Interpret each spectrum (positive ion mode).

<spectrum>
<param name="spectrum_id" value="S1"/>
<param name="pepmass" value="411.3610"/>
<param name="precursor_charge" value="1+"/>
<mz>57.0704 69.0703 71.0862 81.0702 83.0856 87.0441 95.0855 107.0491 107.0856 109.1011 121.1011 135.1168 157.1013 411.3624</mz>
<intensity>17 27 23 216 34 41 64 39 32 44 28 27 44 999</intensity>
<assignment>"C4H9+" "C5H9+" "C5H11+" "C6H9+" "C6H11+" "" "C7H11+" "C7H7O+" "C8H11+" "C8H13+" "" "C10H15+" "C12H13+" "C29H47O+ (precursor)"</assignment>
</spectrum>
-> Ion formula C29H47O+; adduct and structure open. Likely class: Steroids and steroid derivatives. It comes off at 6.5 min.

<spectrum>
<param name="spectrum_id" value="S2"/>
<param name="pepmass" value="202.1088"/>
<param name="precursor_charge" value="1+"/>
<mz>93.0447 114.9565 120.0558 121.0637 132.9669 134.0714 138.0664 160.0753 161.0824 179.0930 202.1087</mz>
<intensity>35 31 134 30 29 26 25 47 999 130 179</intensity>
<assignment>"" "" "C6H6N3+ (loss of C4H6N2)" "" "" "" "" "" "C8H9N4+ (loss of C2H3N)" "" "C10H12N5+ (precursor)"</assignment>
</spectrum>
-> Ion formula C10H12N5+; adduct and structure open. It comes off at 6.3 min.

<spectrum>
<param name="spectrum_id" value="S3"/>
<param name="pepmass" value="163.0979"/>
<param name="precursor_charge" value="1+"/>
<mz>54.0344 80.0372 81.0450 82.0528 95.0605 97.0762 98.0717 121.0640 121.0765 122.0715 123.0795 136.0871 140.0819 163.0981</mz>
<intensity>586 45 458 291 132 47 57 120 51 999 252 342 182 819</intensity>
<assignment>"C3H4N+" "" "C4H5N2+ (loss of C4H6N2)" "" "C5H7N2+ (loss of C3H4N2)" "C5H9N2+ (loss of C3H2N2)" "C4H8N3+ (loss of C4H3N)" "C6H7N3+•" "C7H9N2+ (loss of CH2N2)" "C6H8N3+ (loss of C2H3N)" "" "C7H10N3+ (loss of HCN)" "" "C8H11N4+ (precursor)"</assignment>
</spectrum>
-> Ion formula C8H11N4+; adduct and structure open. It comes off at 6.4 min.

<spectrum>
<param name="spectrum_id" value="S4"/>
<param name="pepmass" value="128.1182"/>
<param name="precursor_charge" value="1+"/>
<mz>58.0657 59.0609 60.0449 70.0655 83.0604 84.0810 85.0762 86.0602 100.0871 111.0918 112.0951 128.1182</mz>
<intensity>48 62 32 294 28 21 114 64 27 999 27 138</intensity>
<assignment>"C3H8N+ (loss of C3H6N2)" "C2H7N2+ (loss of C4H7N)" "" "C4H8N+ (loss of C2H6N2)" "" "" "C4H9N2+ (loss of C2H5N)" "" "" "C6H11N2+ (loss of NH3)" "" "C6H14N3+ (precursor)"</assignment>
</spectrum>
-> Ion formula C6H14N3+; adduct and structure open. It comes off at 6.7 min.
Possible structures for C6H13N3 [M+H]+ (probability): 2-(2-methyl-4,5-dihydroimidazol-1-yl)ethanamine, CC1=NCCN1CCN (10%); none of these (90%)

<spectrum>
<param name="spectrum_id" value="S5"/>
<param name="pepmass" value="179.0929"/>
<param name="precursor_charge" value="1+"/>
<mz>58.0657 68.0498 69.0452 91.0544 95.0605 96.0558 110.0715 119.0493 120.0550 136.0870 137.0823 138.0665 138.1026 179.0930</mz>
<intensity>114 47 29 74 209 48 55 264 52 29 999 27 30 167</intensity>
<assignment>"C3H8N+" "C4H6N+" "" "" "C5H7N2+ (loss of C3H4N2O)" "C4H6N3+ (loss of C4H5NO)" "C5H8N3+ (loss of C3H3NO)" "" "" "" "C6H9N4+ (loss of C2H2O)" "" "" "C8H11N4O+ (precursor)"</assignment>
</spectrum>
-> Ion formula C8H11N4O+; adduct and structure open. It comes off at 6.8 min.

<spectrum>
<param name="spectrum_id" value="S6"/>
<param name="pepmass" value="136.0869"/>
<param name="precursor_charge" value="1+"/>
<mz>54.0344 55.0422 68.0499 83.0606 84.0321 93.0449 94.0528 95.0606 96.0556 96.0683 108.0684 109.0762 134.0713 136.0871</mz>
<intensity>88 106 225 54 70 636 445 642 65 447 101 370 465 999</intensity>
<assignment>"C3H4N+ (loss of C4H6N2)" "" "C4H6N+ (loss of C3H4N2)" "C4H7N2+ (loss of C3H3N)" "" "C5H5N2+ (loss of C2H5N)" "C5H6N2+•" "C5H7N2+ (loss of C2H3N)" "" "" "C6H8N2+•" "C6H9N2+ (loss of HCN)" "" "C7H10N3+ (precursor)"</assignment>
</spectrum>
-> Ion formula C7H10N3+; adduct and structure open. It comes off at 6.6 min.

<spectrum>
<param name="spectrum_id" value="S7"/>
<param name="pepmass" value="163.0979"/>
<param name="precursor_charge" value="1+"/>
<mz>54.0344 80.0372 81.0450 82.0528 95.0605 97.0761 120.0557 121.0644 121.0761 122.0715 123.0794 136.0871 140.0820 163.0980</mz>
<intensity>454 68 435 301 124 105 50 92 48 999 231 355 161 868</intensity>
<assignment>"C3H4N+" "" "C4H5N2+ (loss of C4H6N2)" "" "C5H7N2+ (loss of C3H4N2)" "C5H9N2+ (loss of C3H2N2)" "C6H6N3+ (loss of C2H5N)" "" "C7H9N2+ (loss of CH2N2)" "C6H8N3+ (loss of C2H3N)" "" "C7H10N3+ (loss of HCN)" "" "C8H11N4+ (precursor)"</assignment>
</spectrum>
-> Ion formula C8H11N4+; adduct and structure open. It comes off at 6.7 min.

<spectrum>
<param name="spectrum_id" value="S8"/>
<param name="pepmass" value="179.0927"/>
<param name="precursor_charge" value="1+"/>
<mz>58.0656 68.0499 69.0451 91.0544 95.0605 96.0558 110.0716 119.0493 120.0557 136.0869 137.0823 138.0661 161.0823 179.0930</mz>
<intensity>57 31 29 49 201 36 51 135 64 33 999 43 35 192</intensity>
<assignment>"C3H8N+" "" "" "" "C5H7N2+ (loss of C3H4N2O)" "" "C5H8N3+ (loss of C3H3NO)" "" "C6H6N3+ (loss of C2H5NO)" "" "C6H9N4+ (loss of C2H2O)" "C6H8N3O+ (loss of C2H3N)" "" "C8H11N4O+ (precursor)"</assignment>
</spectrum>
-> Ion formula C8H11N4O+; adduct and structure open. It comes off at 6.5 min.

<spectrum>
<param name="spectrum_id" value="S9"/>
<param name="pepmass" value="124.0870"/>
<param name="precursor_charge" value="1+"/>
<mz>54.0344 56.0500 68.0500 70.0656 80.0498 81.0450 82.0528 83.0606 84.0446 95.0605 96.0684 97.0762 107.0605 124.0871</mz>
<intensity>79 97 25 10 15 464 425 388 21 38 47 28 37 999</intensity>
<assignment>"C3H4N+ (loss of C3H6N2)" "C3H6N+ (loss of C3H4N2)" "C4H6N+ (loss of C2H4N2)" "" "" "C4H5N2+ (loss of C2H5N)" "" "C4H7N2+ (loss of C2H3N)" "" "C5H7N2+ (loss of CH3N)" "" "C5H9N2+ (loss of HCN)" "C6H7N2+ (loss of NH3)" "C6H10N3+ (precursor)"</assignment>
</spectrum>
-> Ion formula C6H10N3+; adduct and structure open. It comes off at 6.3 min.

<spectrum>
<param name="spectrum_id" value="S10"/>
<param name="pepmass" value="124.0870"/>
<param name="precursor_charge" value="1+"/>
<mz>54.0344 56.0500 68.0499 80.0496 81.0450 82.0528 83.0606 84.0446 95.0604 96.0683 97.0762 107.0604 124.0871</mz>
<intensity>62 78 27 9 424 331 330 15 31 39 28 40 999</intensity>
<assignment>"C3H4N+ (loss of C3H6N2)" "C3H6N+ (loss of C3H4N2)" "C4H6N+ (loss of C2H4N2)" "" "C4H5N2+ (loss of C2H5N)" "" "C4H7N2+ (loss of C2H3N)" "" "C5H7N2+ (loss of CH3N)" "" "C5H9N2+ (loss of HCN)" "C6H7N2+ (loss of NH3)" "C6H10N3+ (precursor)"</assignment>
</spectrum>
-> Ion formula C6H10N3+; adduct and structure open. It comes off at 6.7 min.

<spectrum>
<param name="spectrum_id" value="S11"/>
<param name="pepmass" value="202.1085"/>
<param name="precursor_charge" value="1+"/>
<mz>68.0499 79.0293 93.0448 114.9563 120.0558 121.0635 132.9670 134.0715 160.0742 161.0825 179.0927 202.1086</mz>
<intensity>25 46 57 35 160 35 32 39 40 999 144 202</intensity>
<assignment>"" "C4H3N2+" "C5H5N2+" "" "C6H6N3+ (loss of C4H6N2)" "" "" "" "" "C8H9N4+ (loss of C2H3N)" "" "C10H12N5+ (precursor)"</assignment>
</spectrum>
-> Ion formula C10H12N5+; adduct and structure open. It comes off at 6.7 min.

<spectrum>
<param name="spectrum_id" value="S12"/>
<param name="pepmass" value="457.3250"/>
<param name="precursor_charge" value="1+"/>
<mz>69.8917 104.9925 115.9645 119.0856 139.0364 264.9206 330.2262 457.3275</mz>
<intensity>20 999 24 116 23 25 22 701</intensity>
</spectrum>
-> Unassigned. It comes off at 6.7 min.

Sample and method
Source: Homo sapiens
MS platform: Q Exactive
Method: C18 positive ESI, Q Exactive
Clinical group: healthy
Material: feces
Extract: ethanol-water (9:1)
Data set: Amerindians UrbanizationGradient
Accession: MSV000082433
